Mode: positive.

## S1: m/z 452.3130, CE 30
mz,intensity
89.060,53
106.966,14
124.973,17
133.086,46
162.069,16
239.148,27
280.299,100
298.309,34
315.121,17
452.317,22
Unassigned. Eluted at 108 s.

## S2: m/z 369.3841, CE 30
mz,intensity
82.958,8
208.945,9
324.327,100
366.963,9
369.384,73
Composition C23H49N2O+; not identified further. Eluted at 120 s.
Chance of each structure for C23H48N2O [M+H]+: Stearamidopropyl dimethylamine, CCCCCCCCCCCCCCCCCC(=O)NCCCN(C)C (0.30) | N-[3-(dimethylamino)propyl]-16-methylheptadecanamide, CC(C)CCCCCCCCCCCCCCC(=O)NCCCN(C)C (0.28) | N-[1-(dimethylamino)propan-2-yl]octadecanamide, CCCCCCCCCCCCCCCCCC(=O)NC(C)CN(C)C (0.08) | something else (0.34)
Peak assignments: 369.384: precursor | 324.327: C21H42NO+

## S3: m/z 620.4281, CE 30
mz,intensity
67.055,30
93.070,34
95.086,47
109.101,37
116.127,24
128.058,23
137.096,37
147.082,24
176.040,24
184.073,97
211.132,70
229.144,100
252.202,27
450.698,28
[M+H]+ of PC 24:1, C32H62NO8P (rule-based lipid annotation). Eluted at 124 s.
Peak assignments: 229.144: C12H21O4+ | 184.073: C5H15NO4P+ | 109.101: C8H13+ | 95.086: C7H11+ | 93.070: C7H9+ | 67.055: C5H7+

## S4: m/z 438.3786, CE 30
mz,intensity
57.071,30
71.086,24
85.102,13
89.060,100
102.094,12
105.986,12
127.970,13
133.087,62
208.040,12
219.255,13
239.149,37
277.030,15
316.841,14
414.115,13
C23H52NO6+; most likely C23H48O6 as [M+NH4]+. No structure assigned. Class: Organooxygen compounds. Eluted at 95 s.
Chance of each structure for C23H48O6 [M+NH4]+: 2-[2-[2-[2-(2-tridecoxyethoxy)ethoxy]ethoxy]ethoxy]ethanol, CCCCCCCCCCCCCOCCOCCOCCOCCOCCO (0.28) | something else (0.72)
Peak assignments: 239.149: C10H23O6+ | 85.102: C6H13+ | 71.086: C5H11+ | 57.071: C4H9+

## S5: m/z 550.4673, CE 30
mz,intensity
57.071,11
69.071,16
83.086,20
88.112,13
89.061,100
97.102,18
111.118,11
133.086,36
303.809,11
Composition C30H64NO7+; not identified further. Class: Organooxygen compounds. Eluted at 126 s.
Peak assignments: 111.118: C8H15+ | 97.102: C7H13+ | 83.086: C6H11+ | 69.071: C5H9+ | 57.071: C4H9+

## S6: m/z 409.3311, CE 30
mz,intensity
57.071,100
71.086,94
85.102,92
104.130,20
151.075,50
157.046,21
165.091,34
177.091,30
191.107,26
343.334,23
Tentative composition C25H45O4+. Eluted at 93 s.
Peak assignments: 191.107: C12H15O2+ | 177.091: C11H13O2+ | 165.091: C10H13O2+ | 151.075: C9H11O2+ | 85.102: C6H13+ | 71.086: C5H11+ | 57.071: C4H9+

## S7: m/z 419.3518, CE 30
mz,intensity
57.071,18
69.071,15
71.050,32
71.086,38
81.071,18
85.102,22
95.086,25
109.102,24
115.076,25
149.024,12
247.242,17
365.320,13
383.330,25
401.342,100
Composition C27H47O3+; not identified further. Eluted at 118 s.
Peak assignments: 401.342: C27H45O2+ | 247.242: C18H31+ | 115.076: C6H11O2+ | 109.102: C8H13+ | 95.086: C7H11+ | 85.102: C6H13+ | 81.071: C6H9+ | 71.086: C5H11+ | 71.050: C4H7O+ | 69.071: C5H9+ | 57.071: C4H9+

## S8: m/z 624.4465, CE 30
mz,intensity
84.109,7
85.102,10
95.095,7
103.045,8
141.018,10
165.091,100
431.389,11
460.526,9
C35H62NO8+; most likely C35H58O8 as [M+NH4]+. No structure assigned. Class: Prenol lipids. Eluted at 117 s.
Chance of each structure for C35H58O8 [M+NH4]+: Cc1c(C)c2c(c(C)c1OC1OC(C(=O)O)C(O)C(O)C1O)CCC(C)(CCCC(C)CCCC(C)CCCC(C)C)O2 (in silico) (0.21) | something else (0.79)
Peak assignments: 431.389: C29H51O2+ | 165.091: C10H13O2+ | 141.018: C6H5O4+ | 85.102: C6H13+

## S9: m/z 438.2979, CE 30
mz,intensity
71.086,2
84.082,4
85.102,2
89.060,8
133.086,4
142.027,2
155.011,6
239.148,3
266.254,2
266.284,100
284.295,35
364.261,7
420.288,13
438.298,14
C21H44NO6P, seen as [M+H]+: LPE O-16:1. Eluted at 96 s.
Peak assignments: 438.298: precursor | 420.288: C21H43NO5P+ | 284.295: C18H38NO+ | 155.011: C3H8O5P+ | 142.027: C2H9NO4P+ | 85.102: C6H13+ | 84.082: C5H10N+

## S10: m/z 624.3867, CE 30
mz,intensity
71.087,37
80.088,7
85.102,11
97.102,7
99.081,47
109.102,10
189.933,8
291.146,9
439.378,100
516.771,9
[M+H]+ of PS 24:0, C30H58NO10P (rule-based lipid annotation). Eluted at 115 s.
Peak assignments: 291.146: C13H23O7+ | 109.102: C8H13+ | 99.081: C6H11O+ | 97.102: C7H13+ | 85.102: C6H13+ | 71.087: C5H11+

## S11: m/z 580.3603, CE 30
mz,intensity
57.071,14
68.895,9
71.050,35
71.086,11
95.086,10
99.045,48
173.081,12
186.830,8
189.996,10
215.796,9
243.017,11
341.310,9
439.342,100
Composition C28H55NO9P+; not identified further. Class: Glycerophospholipids. Eluted at 109 s.
Peak assignments: 439.342: C26H47O5+ | 99.045: C5H7O2+ | 95.086: C7H11+ | 71.086: C5H11+ | 71.050: C4H7O+ | 57.071: C4H9+

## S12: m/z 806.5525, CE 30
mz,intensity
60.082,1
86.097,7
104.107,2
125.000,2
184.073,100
Composition C42H81NO11P+; not identified further. Class: Glycerophospholipids. Eluted at 113 s.
Peak assignments: 184.073: C5H15NO4P+ | 86.097: C5H12N+

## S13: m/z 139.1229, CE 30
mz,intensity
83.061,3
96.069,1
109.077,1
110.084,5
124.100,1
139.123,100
C8H15N2+; most likely C8H14N2 as [M+H]+. No structure assigned. Eluted at 101 s.
Peak assignments: 139.123: precursor | 109.077: C6H9N2+ | 83.061: C4H7N2+

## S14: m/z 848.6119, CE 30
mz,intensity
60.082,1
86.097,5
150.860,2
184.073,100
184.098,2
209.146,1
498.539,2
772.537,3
Composition C49H87NO8P+; not identified further. Class: Glycerophospholipids. Eluted at 122 s.
Peak assignments: 184.073: C5H15NO4P+ | 86.097: C5H12N+

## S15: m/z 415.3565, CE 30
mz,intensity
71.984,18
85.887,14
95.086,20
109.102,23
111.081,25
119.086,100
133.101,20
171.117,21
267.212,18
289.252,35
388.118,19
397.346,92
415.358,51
Composition C28H47O2+; not identified further. Class: Steroids and steroid derivatives. Eluted at 129 s.
Chance of each structure for C28H46O2 [M+H]+: 4alpha-formyl-5alpha-cholest-7-en-3beta-ol, CC(C)CCCC(C)C1CCC2C3=CCC4C(C=O)C(O)CCC4(C)C3CCC21C (0.15) | CC(C)CCCC(C)C1CC(=O)C2=C3C(C)CC4CC(O)CCC4(C)C3CCC21C (0.06) | CC(C)CCCC(C)C1CCC2C3=C(CCC21C)C1(C)CCC(C)(O)C(=O)C1CC3 (0.04) | something else (0.75)
Peak assignments: 415.358: precursor | 171.117: C13H15+ | 133.101: C10H13+ | 119.086: C9H11+ | 111.081: C7H11O+ | 109.102: C8H13+ | 95.086: C7H11+

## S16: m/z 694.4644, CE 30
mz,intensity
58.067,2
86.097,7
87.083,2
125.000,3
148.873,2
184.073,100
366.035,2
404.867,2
Lipid PC 27:1;O2 (C35H69NO10P, [M]+); chains and positions are not fixed. Eluted at 99 s.
Peak assignments: 184.073: C5H15NO4P+ | 86.097: C5H12N+

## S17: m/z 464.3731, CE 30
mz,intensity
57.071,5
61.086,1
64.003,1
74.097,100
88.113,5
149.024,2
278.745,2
Tentative composition C28H50NO4+. Eluted at 135 s.
Peak assignments: 88.113: C5H14N+ | 74.097: C4H12N+ | 57.071: C4H9+

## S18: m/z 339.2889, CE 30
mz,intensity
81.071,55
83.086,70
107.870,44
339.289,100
Composition C21H39O3+; not identified further. May be an in-source fragment. Eluted at 90 s.
Peak assignments: 339.289: precursor | 83.086: C6H11+ | 81.071: C6H9+

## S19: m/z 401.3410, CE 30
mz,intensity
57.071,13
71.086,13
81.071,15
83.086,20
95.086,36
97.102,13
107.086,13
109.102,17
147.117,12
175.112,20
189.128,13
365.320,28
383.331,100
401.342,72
Composition C27H45O2+; not identified further. Class: Steroids and steroid derivatives. Eluted at 136 s.
Peak assignments: 401.342: precursor | 383.331: C27H43O+ | 189.128: C13H17O+ | 175.112: C12H15O+ | 147.117: C11H15+ | 109.102: C8H13+ | 107.086: C8H11+ | 97.102: C7H13+ | 95.086: C7H11+ | 83.086: C6H11+ | 81.071: C6H9+ | 71.086: C5H11+ | 57.071: C4H9+

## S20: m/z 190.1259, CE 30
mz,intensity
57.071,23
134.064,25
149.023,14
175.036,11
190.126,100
Composition C9H20NOS+; not identified further. Eluted at 115 s.
Chance of each structure for C9H19NOS [M+H]+: 2-tert-butyl-1-methylidenethiazinane 1-oxide, C=S1(=O)CCCCN1C(C)(C)C (0.12) | something else (0.88)
Peak assignments: 190.126: precursor | 134.064: C5H12NOS+ | 57.071: C4H9+

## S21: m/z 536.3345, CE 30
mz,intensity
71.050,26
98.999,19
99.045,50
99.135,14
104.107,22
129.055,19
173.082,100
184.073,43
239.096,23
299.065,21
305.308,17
Composition C26H51NO8P+; not identified further. Class: Glycerophospholipids. Eluted at 99 s.
Peak assignments: 239.096: C15H13NO2+• | 184.073: C9H12O4+• | 173.082: C8H13O4+ | 129.055: C6H9O3+ | 104.107: C5H14NO+ | 99.045: C5H7O2+ | 71.050: C4H7O+

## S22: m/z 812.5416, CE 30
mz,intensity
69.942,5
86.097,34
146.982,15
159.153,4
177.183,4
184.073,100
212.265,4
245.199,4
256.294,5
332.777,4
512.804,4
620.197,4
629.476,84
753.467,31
Composition C42H80NNaO10P+; not identified further. Class: Glycerophospholipids. Another ion of the same compound would help confirm this. Eluted at 122 s.
Peak assignments: 146.982: C2H5NaO4P+ | 86.097: C5H12N+

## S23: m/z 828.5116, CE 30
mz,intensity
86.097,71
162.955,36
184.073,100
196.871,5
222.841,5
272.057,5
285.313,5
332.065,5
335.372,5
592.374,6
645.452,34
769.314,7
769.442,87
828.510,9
Composition C42H80KNO10P+; not identified further. Class: Glycerophospholipids. Another ion of the same compound would help confirm this. Eluted at 126 s.
Peak assignments: 828.510: precursor | 769.442: C39H71KO10P+ | 272.057: C14H10NO5+ | 86.097: C5H12N+

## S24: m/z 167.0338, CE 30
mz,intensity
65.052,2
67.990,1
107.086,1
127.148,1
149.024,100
Composition C8H7O4+; not identified further. May be an in-source fragment. Eluted at 136 s.
Peak assignments: 149.024: C8H5O3+

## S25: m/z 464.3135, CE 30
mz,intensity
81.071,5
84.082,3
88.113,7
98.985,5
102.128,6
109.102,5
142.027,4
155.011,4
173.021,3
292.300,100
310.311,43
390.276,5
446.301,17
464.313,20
C23H46NO6P, seen as [M+H]+: LPE O-18:2. (ether lysophosphatidylethanolamine). Eluted at 100 s.
Peak assignments: 464.313: precursor | 310.311: C20H40NO+ | 155.011: C3H8O5P+ | 142.027: C2H9NO4P+ | 109.102: C8H13+ | 98.985: H4O4P+ | 84.082: C5H10N+ | 81.071: C6H9+

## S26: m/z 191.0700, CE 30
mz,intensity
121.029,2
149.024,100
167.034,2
Composition C11H11O3+; not identified further. Eluted at 135 s.
Chance of each structure for C11H12O4 [M+H-H2O]+: 2-propoxycarbonylbenzoic acid, CCCOC(=O)c1ccccc1C(=O)O (0.40) | something else (0.60)
Peak assignments: 149.024: C8H5O3+

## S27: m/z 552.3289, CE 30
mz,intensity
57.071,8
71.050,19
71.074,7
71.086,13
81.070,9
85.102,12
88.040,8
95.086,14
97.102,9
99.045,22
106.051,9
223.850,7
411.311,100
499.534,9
Composition C26H51NO9P+; not identified further. Class: Glycerophospholipids. Eluted at 90 s.
Peak assignments: 411.311: C24H43O5+ | 106.051: C3H8NO3+ | 99.045: C5H7O2+ | 97.102: C7H13+ | 95.086: C7H11+ | 88.040: C3H6NO2+ | 85.102: C6H13+ | 81.070: C6H9+ | 71.086: C5H11+ | 71.050: C4H7O+ | 57.071: C4H9+

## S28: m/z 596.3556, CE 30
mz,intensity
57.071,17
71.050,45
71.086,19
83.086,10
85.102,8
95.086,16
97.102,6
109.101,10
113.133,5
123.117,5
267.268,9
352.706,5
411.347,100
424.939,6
Composition C28H55NO10P+; not identified further. Class: Glycerophospholipids. Eluted at 104 s.
Peak assignments: 411.347: C25H47O4+ | 123.117: C9H15+ | 113.133: C8H17+ | 109.101: C8H13+ | 97.102: C7H13+ | 95.086: C7H11+ | 85.102: C6H13+ | 83.086: C6H11+ | 71.086: C5H11+ | 71.050: C4H7O+ | 57.071: C4H9+

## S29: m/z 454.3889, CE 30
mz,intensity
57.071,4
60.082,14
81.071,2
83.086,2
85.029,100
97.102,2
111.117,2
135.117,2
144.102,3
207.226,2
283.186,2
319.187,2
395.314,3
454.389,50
Composition C27H52NO4+; not identified further. Class: Fatty Acyls. Eluted at 104 s.
Peak assignments: 454.389: precursor | 85.029: C4H5O2+ | 60.082: C3H10N+

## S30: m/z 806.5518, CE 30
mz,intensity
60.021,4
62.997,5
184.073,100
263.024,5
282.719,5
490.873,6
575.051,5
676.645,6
Unassigned. Eluted at 103 s.

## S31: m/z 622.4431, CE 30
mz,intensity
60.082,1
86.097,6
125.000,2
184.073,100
Composition C32H65NO8P+; not identified further. Class: Glycerophospholipids. Eluted at 130 s.
Peak assignments: 184.073: C5H15NO4P+ | 86.097: C5H12N+

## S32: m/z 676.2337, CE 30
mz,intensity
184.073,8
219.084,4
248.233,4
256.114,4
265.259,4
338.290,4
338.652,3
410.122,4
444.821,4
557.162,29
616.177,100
Unknown. Eluted at 123 s.

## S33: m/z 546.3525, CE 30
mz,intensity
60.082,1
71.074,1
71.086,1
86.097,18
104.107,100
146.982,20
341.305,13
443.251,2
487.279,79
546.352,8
[M+Na]+ of LPC 18:0, C26H54NO7P; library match, given at the level the spectrum supports. Branching and the place of the chain on the backbone are not determined. Eluted at 105 s.
Peak assignments: 546.352: precursor | 146.982: C2H5NaO4P+ | 104.107: C5H14NO+ | 86.097: C5H12N+

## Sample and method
Organism or sample type: Homo sapiens
Mass spectrometer: Thermo Q Exactive Orbitrap
Sample: method: reversed-phase C18, positive mode; material: whole blood; clinical group: MSUD after liver transplant; extract: methanol; chromatography: Reversed phase; Phenomenex Kinetex C18 (30 x 2.1mm,1.7um); disease state: Pool of MSUD with transplant
Dataset: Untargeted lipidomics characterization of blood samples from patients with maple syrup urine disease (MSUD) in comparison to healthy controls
